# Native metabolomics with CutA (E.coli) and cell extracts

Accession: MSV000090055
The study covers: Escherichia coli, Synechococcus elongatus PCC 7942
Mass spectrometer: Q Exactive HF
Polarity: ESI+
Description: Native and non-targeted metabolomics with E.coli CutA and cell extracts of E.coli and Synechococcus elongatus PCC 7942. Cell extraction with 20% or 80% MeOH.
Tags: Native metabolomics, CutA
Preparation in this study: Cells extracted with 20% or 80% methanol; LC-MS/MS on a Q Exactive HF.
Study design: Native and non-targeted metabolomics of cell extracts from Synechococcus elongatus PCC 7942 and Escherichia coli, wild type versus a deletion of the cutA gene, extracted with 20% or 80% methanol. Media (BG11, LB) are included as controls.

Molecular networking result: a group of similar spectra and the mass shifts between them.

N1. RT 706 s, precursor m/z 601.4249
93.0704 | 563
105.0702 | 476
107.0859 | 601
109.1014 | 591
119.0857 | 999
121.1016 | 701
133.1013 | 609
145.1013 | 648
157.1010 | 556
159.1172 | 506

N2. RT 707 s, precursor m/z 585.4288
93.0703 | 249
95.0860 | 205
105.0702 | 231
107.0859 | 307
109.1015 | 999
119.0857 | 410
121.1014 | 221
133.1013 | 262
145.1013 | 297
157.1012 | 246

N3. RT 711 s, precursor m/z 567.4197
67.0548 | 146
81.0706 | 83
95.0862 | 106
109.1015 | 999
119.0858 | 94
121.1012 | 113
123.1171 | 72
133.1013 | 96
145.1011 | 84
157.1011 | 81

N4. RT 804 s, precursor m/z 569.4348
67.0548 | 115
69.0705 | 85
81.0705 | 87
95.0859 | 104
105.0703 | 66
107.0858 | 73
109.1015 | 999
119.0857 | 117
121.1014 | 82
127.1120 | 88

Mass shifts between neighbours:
N2 to N1: +15.9961, +O
N4 to N2: +15.9940, +O
N3 to N2: +18.0091, +H2O

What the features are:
N2: Fragments: 145.1013 C11H13+, 133.1013 C10H13+, 119.0857 C9H11+, 109.1015 C8H13+, 107.0859 C8H11+, 93.0703 C7H9+. Formula C40H56O3, ion [M+H]+. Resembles Antheraxanthin (CC(C=CC=C(C)C=CC1=C(C)CC(O)CC1(C)C)=CC=CC=C(C)C=CC=C(C)C=CC12OC1(C)CC(O)CC2(C)C) but not peak for peak; possibly an isomer. (Lipids and lipid-like molecules > Prenol lipids)
N1: Composition C40H57O4+; not identified further. Likely class: Prenol lipids.
N4: Fragments: 127.1120 C8H15O+, 119.0857 C9H11+, 109.1015 C8H13+, 95.0859 C7H11+, 81.0705 C6H9+, 67.0548 C5H7+. Composition C40H57O2+; not identified further. Likely class: Prenol lipids.
N3: Composition C40H55O2+; not identified further. Another ion of the same compound would help confirm this.
